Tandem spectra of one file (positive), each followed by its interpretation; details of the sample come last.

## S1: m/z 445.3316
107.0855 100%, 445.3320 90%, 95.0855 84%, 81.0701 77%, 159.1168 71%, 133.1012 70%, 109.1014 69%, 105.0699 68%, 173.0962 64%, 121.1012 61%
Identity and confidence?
Composition C28H45O4+; not identified further. Confidence 0.99. Observed at 9.8 min.
Peak assignments: 81.0701 C6H9+; 95.0855 C7H11+; 105.0699 C8H9+; 107.0855 C8H11+; 109.1014 C8H13+; 121.1012 C9H13+; 133.1012 C10H13+; 159.1168 C12H15+; 173.0962 C12H13O+; 445.3320 precursor

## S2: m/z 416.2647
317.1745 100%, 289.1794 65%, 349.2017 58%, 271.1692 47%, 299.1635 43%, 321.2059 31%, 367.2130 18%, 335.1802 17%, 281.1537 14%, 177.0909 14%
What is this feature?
Ion C21H38NO7+, likely [M+NH4]+ of C21H34O7; structure open. Confidence 0.98. Observed at 9.9 min.
Peak assignments: 177.0909 C11H13O2+; 271.1692 C18H23O2+ (C3H15NO5 lost); 289.1794 C18H25O3+ (C3H13NO4 lost); 299.1635 C19H23O3+ (C2H15NO4 lost); 317.1745 C19H25O4+ (C2H13NO3 lost); 321.2059 C19H29O4+ (C2H9NO3 lost); 349.2017 C20H29O5+ (CH9NO2 lost)

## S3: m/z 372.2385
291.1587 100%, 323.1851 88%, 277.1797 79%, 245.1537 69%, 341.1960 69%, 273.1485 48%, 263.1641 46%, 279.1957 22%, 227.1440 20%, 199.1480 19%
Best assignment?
Ion C19H34NO6+, likely [M+NH4]+ of C19H30O6; structure open. Confidence 0.99. Observed at 9.9 min.
Peak assignments: 199.1480 C15H19+ (C4H15NO6 lost); 227.1440 C16H19O+ (C3H15NO5 lost); 245.1537 C16H21O2+ (C3H13NO4 lost); 263.1641 C16H23O3+ (C3H11NO3 lost); 273.1485 C17H21O3+ (C2H13NO3 lost); 277.1797 C17H25O3+ (C2H9NO3 lost); 279.1957 C17H27O3+ (C2H7NO3 lost); 291.1587 C17H23O4+ (C2H11NO2 lost); 323.1851 C18H27O5+ (CH7NO lost); 341.1960 C18H29O6+ (CH5N lost)

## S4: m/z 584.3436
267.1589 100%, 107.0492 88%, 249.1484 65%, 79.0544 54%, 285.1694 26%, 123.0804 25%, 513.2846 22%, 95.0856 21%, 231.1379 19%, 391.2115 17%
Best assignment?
Ion C30H50NO10+, likely [M+NH4]+ of C30H46O10; structure open. Confidence 0.98. Observed at 9.9 min.
Peak assignments: 79.0544 C6H7+; 95.0856 C7H11+; 107.0492 C7H7O+; 123.0804 C8H11O+; 231.1379 C15H19O2+; 249.1484 C15H21O3+; 267.1589 C15H23O4+; 285.1694 C15H25O5+; 391.2115 C22H31O6+ (C8H19NO4 lost); 513.2846 C30H41O7+ (H9NO3 lost)

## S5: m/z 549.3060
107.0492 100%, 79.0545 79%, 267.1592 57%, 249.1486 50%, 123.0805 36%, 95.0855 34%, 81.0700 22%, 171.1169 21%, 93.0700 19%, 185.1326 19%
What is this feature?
Composition C30H45O9+; not identified further. Confidence 0.99. Observed at 9.9 min.
Peak assignments: 79.0545 C6H7+; 81.0700 C6H9+; 93.0700 C7H9+; 95.0855 C7H11+; 107.0492 C7H7O+; 123.0805 C8H11O+; 171.1169 C13H15+; 185.1326 C14H17+; 249.1486 C15H21O3+; 267.1592 C15H23O4+

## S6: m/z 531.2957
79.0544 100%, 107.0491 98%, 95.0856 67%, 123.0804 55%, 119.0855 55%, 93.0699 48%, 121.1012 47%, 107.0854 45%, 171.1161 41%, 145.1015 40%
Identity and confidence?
Composition C30H43O8+; not identified further. Confidence 0.99. Observed at 9.9 min.
Peak assignments: 79.0544 C6H7+; 93.0699 C7H9+; 95.0856 C7H11+; 107.0491 C7H7O+; 107.0854 C8H11+; 119.0855 C9H11+; 121.1012 C9H13+; 123.0804 C8H11O+; 145.1015 C11H13+; 171.1161 C13H15+

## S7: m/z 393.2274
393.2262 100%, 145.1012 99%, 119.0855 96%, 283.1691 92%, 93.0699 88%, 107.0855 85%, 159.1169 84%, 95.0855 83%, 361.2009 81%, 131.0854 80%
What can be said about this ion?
Composition C22H33O6+; not identified further. Confidence 0.99. Observed at 10.0 min.
Peak assignments: 93.0699 C7H9+; 95.0855 C7H11+; 107.0855 C8H11+; 119.0855 C9H11+; 131.0854 C10H11+; 145.1012 C11H13+; 159.1169 C12H15+; 283.1691 C19H23O2+ (C3H10O4 lost); 361.2009 C21H29O5+ (CH4O lost); 393.2262 precursor

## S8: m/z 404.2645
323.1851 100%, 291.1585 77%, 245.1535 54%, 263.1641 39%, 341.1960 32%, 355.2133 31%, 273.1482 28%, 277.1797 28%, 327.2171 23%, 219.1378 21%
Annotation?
Ion C20H38NO7+, likely [M+NH4]+ of C20H34O7; structure open. Confidence 0.99. Observed at 10.0 min.
Peak assignments: 219.1378 C14H19O2+ (C6H19NO5 lost); 273.1482 C17H21O3+ (C3H17NO4 lost); 277.1797 C17H25O3+ (C3H13NO4 lost); 291.1585 C17H23O4+ (C3H15NO3 lost); 323.1851 C18H27O5+ (C2H11NO2 lost); 327.2171 C18H31O5+ (C2H7NO2 lost); 341.1960 C18H29O6+ (C2H9NO lost)
Candidates for C20H34O7 [M+NH4]+, with the chance of each: Trimethyl 4-hydroxy-4,5-dicarboxy-14-pentadecenoate, C=CCCCCCCCCC(C(=O)OC)C(O)(CCC(=O)OC)C(=O)OC: 16%; something else: 84%

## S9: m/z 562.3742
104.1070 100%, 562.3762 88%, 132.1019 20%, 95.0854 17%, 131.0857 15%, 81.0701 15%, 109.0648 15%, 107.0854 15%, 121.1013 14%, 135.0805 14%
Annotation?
Composition C32H52NO7+; not identified further. Confidence 0.95. Observed at 10.0 min.
Peak assignments: 81.0701 C6H9+; 95.0854 C7H11+; 104.1070 C5H14NO+; 107.0854 C8H11+; 109.0648 C7H9O+; 121.1013 C9H13+; 131.0857 C10H11+; 132.1019 C6H14NO2+; 135.0805 C9H11O+; 562.3762 precursor

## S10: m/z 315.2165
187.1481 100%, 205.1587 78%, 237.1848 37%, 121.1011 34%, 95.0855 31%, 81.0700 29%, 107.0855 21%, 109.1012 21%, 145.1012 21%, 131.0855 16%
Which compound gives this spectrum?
Ion C17H31O5+, likely [M+H]+ of C17H30O5; structure open. Confidence 0.94. Observed at 10.0 min.
Peak assignments: 81.0700 C6H9+; 95.0855 C7H11+; 107.0855 C8H11+; 109.1012 C8H13+; 121.1011 C9H13+ (C8H18O5 lost); 131.0855 C10H11+ (C7H20O5 lost); 145.1012 C11H13+ (C6H18O5 lost); 187.1481 C14H19+ (C3H12O5 lost); 205.1587 C14H21O+ (C3H10O4 lost); 237.1848 C15H25O2+ (C2H6O3 lost)

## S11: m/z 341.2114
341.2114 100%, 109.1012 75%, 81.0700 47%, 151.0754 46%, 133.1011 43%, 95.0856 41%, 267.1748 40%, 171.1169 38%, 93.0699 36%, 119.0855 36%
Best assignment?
Composition C22H29O3+; not identified further. Confidence 0.99. Observed at 10.0 min.
Peak assignments: 81.0700 C6H9+; 93.0699 C7H9+; 95.0856 C7H11+; 109.1012 C8H13+; 119.0855 C9H11+; 133.1011 C10H13+; 151.0754 C9H11O2+ (C13H18O lost); 171.1169 C13H15+ (C9H14O3 lost); 267.1748 C19H23O+ (C3H6O2 lost); 341.2114 precursor

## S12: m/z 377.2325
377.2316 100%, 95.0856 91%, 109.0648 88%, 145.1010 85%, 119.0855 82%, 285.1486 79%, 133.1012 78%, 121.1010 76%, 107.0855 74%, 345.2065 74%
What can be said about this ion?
Composition C22H33O5+; not identified further. Confidence 1.00. Observed at 10.1 min.
Peak assignments: 95.0856 C7H11+; 107.0855 C8H11+; 109.0648 C7H9O+; 119.0855 C9H11+; 121.1010 C9H13+; 133.1012 C10H13+; 145.1010 C11H13+; 345.2065 C21H29O4+ (CH4O lost); 377.2316 precursor

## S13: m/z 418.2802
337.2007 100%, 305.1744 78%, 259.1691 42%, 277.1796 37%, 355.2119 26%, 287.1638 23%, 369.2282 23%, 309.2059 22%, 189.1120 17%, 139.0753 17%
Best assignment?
Ion C21H40NO7+, likely [M+NH4]+ of C21H36O7; structure open. Confidence 0.98. Observed at 10.2 min.
Peak assignments: 139.0753 C8H11O2+; 189.1120 C9H17O4+; 287.1638 C18H23O3+ (C3H17NO4 lost); 305.1744 C18H25O4+ (C3H15NO3 lost); 309.2059 C18H29O4+ (C3H11NO3 lost); 337.2007 C19H29O5+ (C2H11NO2 lost); 355.2119 C19H31O6+ (C2H9NO lost); 369.2282 C20H33O6+ (CH7NO lost)

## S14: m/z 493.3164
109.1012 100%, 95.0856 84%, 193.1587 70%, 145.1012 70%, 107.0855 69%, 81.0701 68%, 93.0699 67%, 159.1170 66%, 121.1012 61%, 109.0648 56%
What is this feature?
Composition C28H45O7+; not identified further. Confidence 1.00. Observed at 10.2 min.
Peak assignments: 81.0701 C6H9+; 93.0699 C7H9+; 95.0856 C7H11+; 107.0855 C8H11+; 109.0648 C7H9O+; 109.1012 C8H13+; 121.1012 C9H13+; 145.1012 C11H13+; 159.1170 C12H15+; 193.1587 C13H21O+

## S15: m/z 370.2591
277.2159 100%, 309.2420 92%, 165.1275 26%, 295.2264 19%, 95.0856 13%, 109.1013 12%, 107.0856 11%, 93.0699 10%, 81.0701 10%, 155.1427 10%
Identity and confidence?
Composition C20H36NO5+; not identified further. Confidence 1.00. Observed at 10.2 min.
Peak assignments: 81.0701 C6H9+; 93.0699 C7H9+; 95.0856 C7H11+; 107.0856 C8H11+; 109.1013 C8H13+; 155.1427 C10H19O+; 165.1275 C11H17O+; 277.2159 C18H29O2+ (C2H7NO3 lost); 295.2264 C18H31O3+ (C2H5NO2 lost); 309.2420 C19H33O3+ (CH3NO2 lost)

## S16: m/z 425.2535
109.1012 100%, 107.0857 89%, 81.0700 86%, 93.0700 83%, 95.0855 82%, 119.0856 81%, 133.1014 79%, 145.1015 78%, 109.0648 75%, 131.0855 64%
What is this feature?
Ion C23H37O7+, likely [M+H]+ of C23H36O7; structure open. Confidence 0.94. Observed at 10.2 min.
Peak assignments: 81.0700 C6H9+; 93.0700 C7H9+; 95.0855 C7H11+; 107.0857 C8H11+; 109.0648 C7H9O+; 109.1012 C8H13+; 119.0856 C9H11+; 131.0855 C10H11+; 133.1014 C10H13+; 145.1015 C11H13+
Candidates for C23H36O7 [M+H]+, with the chance of each: Uprolide G acetate, C=C1C(=O)OC2C1CC1OC(CCC1(C)O)C(C)(OC)CCCC(C)C2OC(C)=O: 8%; C=C1C(=O)OC2C1CC1OC(CCC1(C)OC)C(C)(O)CCCC(C)C2OC(C)=O: 3%; something else: 89%

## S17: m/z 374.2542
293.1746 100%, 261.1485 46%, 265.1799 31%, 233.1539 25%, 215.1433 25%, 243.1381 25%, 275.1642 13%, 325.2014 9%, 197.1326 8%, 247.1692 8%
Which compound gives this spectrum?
Ion C19H36NO6+, likely [M+NH4]+ of C19H32O6; structure open. Confidence 0.99. Observed at 10.2 min.
Peak assignments: 197.1326 C15H17+ (C4H19NO6 lost); 243.1381 C16H19O2+ (C3H17NO4 lost); 247.1692 C16H23O2+ (C3H13NO4 lost); 261.1485 C16H21O3+ (C3H15NO3 lost); 265.1799 C16H25O3+ (C3H11NO3 lost); 275.1642 C17H23O3+ (C2H13NO3 lost); 293.1746 C17H25O4+ (C2H11NO2 lost); 325.2014 C18H29O5+ (CH7NO lost)

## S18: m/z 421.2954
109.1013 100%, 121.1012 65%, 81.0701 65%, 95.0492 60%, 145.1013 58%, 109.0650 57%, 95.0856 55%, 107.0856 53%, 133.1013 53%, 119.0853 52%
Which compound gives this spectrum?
Composition C25H41O5+; not identified further. Likely class: Prenol lipids. Confidence 1.00. Observed at 10.3 min.
Peak assignments: 81.0701 C6H9+; 95.0492 C6H7O+; 95.0856 C7H11+; 107.0856 C8H11+; 109.0650 C7H9O+; 109.1013 C8H13+; 119.0853 C9H11+; 121.1012 C9H13+; 133.1013 C10H13+; 145.1013 C11H13+

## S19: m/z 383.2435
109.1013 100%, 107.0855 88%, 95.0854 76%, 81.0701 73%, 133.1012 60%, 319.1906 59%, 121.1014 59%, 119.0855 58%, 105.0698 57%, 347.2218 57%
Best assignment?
Composition C21H35O6+; not identified further. This ion alone may not settle the call. Confidence 0.95. Observed at 10.5 min.
Peak assignments: 81.0701 C6H9+; 95.0854 C7H11+; 105.0698 C8H9+; 107.0855 C8H11+; 109.1013 C8H13+; 119.0855 C9H11+; 121.1014 C9H13+; 133.1012 C10H13+; 319.1906 C19H27O4+ (C2H8O2 lost); 347.2218 C21H31O4+ (2 H2O lost)

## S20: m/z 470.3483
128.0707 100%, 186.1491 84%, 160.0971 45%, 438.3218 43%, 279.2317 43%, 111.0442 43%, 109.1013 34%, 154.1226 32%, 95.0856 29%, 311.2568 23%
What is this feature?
Composition C26H48NO6+; not identified further. Confidence 0.97. Observed at 10.5 min.
Peak assignments: 95.0856 C7H11+; 109.1013 C8H13+; 111.0442 C6H7O2+; 128.0707 C6H10NO2+; 154.1226 C9H16NO+; 160.0971 C7H14NO3+; 186.1491 C10H20NO2+; 279.2317 C18H31O2+ (C8H17NO4 lost); 438.3218 C25H44NO5+ (CH4O lost)

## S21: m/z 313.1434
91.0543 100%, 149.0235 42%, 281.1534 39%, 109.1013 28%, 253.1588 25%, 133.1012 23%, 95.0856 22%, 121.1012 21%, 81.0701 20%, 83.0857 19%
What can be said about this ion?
Tentative composition C19H21O4+. Confidence 0.85. Observed at 10.5 min.
Peak assignments: 81.0701 C6H9+; 83.0857 C6H11+; 91.0543 C7H7+; 95.0856 C7H11+; 109.1013 C8H13+; 121.1012 C9H13+ (C10H8O4 lost); 133.1012 C10H13+ (C9H8O4 lost); 149.0235 C8H5O3+ (C11H16O lost)

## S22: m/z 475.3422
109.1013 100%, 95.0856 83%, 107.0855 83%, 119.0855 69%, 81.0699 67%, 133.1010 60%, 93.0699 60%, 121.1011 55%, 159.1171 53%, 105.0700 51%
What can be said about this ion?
Composition C29H47O5+; not identified further. Confidence 0.98. Observed at 10.6 min.
Peak assignments: 81.0699 C6H9+; 93.0699 C7H9+; 95.0856 C7H11+; 105.0700 C8H9+; 107.0855 C8H11+; 109.1013 C8H13+; 119.0855 C9H11+; 121.1011 C9H13+; 133.1010 C10H13+; 159.1171 C12H15+

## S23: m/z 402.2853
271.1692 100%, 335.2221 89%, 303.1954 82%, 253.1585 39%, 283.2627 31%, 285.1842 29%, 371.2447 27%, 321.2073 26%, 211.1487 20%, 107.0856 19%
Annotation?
Ion C21H40NO6+, likely [M+NH4]+ of C21H36O6; structure open. Confidence 0.97. Observed at 10.6 min.
Peak assignments: 107.0856 C8H11+; 211.1487 C16H19+ (C5H21NO6 lost); 271.1692 C18H23O2+ (C3H17NO4 lost); 283.2627 C18H35O2+ (C3H5NO4 lost); 285.1842 C19H25O2+ (C2H15NO4 lost); 303.1954 C19H27O3+ (C2H13NO3 lost); 335.2221 C20H31O4+ (CH9NO2 lost)

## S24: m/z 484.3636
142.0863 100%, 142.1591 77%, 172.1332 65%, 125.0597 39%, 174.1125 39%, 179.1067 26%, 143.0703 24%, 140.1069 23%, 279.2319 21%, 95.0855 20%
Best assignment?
Tentative composition C27H50NO6+. Confidence 0.87. Observed at 10.6 min.
Peak assignments: 95.0855 C7H11+; 125.0597 C7H9O2+; 140.1069 C8H14NO+; 142.0863 C7H12NO2+; 142.1591 C9H20N+; 143.0703 C7H11O3+; 172.1332 C9H18NO2+; 174.1125 C8H16NO3+; 179.1067 C11H15O2+; 279.2319 C18H31O2+

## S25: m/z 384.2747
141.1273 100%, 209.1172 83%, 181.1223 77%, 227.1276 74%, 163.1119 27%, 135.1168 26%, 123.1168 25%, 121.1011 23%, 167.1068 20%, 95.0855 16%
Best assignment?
Ion C21H38NO5+, likely [M+NH4]+ of C21H34O5; structure open. Confidence 0.97. Observed at 10.6 min.
Peak assignments: 95.0855 C7H11+; 121.1011 C9H13+; 123.1168 C9H15+; 135.1168 C10H15+; 141.1273 C9H17O+; 163.1119 C11H15O+; 167.1068 C10H15O2+; 181.1223 C11H17O2+; 209.1172 C12H17O3+ (C9H21NO2 lost); 227.1276 C12H19O4+ (C9H19NO lost)

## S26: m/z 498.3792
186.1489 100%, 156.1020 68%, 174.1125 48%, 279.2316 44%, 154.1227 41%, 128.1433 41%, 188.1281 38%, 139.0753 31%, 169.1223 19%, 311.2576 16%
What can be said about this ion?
Composition C28H52NO6+; not identified further. Likely class: Fatty Acyls. Confidence 0.99. Observed at 10.7 min.
Peak assignments: 128.1433 C8H18N+; 139.0753 C8H11O2+; 154.1227 C9H16NO+; 156.1020 C8H14NO2+; 169.1223 C10H17O2+; 174.1125 C8H16NO3+; 186.1489 C10H20NO2+; 188.1281 C9H18NO3+; 279.2316 C18H31O2+; 311.2576 C19H35O3+ (C9H17NO3 lost)

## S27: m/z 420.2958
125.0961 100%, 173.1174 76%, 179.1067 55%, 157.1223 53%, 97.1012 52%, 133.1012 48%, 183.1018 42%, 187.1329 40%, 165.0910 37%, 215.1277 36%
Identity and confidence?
Ion C21H42NO7+, likely [M+NH4]+ of C21H38O7; structure open. Confidence 0.94. Observed at 10.7 min.
Peak assignments: 97.1012 C7H13+; 125.0961 C8H13O+; 133.1012 C10H13+; 157.1223 C9H17O2+; 165.0910 C10H13O2+; 173.1174 C9H17O3+; 179.1067 C11H15O2+; 183.1018 C10H15O3+; 187.1329 C10H19O3+; 215.1277 C11H19O4+

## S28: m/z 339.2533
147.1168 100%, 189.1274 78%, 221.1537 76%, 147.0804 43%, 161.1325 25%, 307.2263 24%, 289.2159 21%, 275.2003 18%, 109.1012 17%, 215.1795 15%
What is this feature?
Composition C20H35O4+; not identified further. Confidence 1.00. Observed at 10.8 min.
Peak assignments: 109.1012 C8H13+; 147.0804 C10H11O+ (C10H24O3 lost); 147.1168 C11H15+ (C9H20O4 lost); 161.1325 C12H17+ (C8H18O4 lost); 221.1537 C14H21O2+ (C6H14O2 lost); 275.2003 C18H27O2+ (C2H8O2 lost); 289.2159 C19H29O2+ (CH6O2 lost); 307.2263 C19H31O3+ (CH4O lost)

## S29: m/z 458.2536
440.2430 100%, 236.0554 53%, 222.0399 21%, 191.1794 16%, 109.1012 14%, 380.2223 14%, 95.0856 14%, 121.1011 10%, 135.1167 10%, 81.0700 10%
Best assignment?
Composition C26H36NO6+; not identified further. Confidence 0.99. Observed at 10.8 min.
Peak assignments: 81.0700 C6H9+; 95.0856 C7H11+; 109.1012 C8H13+; 121.1011 C9H13+; 135.1167 C10H15+; 191.1794 C14H23+; 222.0399 C10H8NO5+; 236.0554 C11H10NO5+; 380.2223 C24H30NO3+ (C2H6O3 lost); 440.2430 C26H34NO5+ (H2O lost)

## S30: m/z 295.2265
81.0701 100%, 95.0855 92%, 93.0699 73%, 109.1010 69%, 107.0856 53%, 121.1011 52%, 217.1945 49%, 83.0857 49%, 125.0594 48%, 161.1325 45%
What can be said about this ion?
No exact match. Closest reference: FA 18:2 ([M+H-H2O]+ 263.2369), shifted by +31.9898 (+O2). 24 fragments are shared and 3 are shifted. Ion formula C18H31O3+. Treat the relationship as a lead only. Observed at 11.0 min.
Peak assignments: 81.0701 C6H9+; 83.0857 C6H11+; 93.0699 C7H9+; 95.0855 C7H11+; 107.0856 C8H11+ (C10H20O3 lost); 109.1010 C8H13+ (C10H18O3 lost); 121.1011 C9H13+ (C9H18O3 lost); 125.0594 C7H9O2+ (C11H22O lost); 161.1325 C12H17+ (C6H14O3 lost); 217.1945 C16H25+ (C2H6O3 lost)

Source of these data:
Source given for the study: environmental samples
Acquired on: Q Exactive
Study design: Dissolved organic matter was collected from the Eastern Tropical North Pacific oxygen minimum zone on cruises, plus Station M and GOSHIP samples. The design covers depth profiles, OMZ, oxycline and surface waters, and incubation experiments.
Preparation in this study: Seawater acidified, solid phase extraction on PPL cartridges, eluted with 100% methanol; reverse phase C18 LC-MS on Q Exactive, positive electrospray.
Extract: solid phase extraction (PPL), methanol
Material: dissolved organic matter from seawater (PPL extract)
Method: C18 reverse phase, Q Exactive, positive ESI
Project: Lab ETNP 2017 and 2018
Keywords: DOM, marine metabolomes
MassIVE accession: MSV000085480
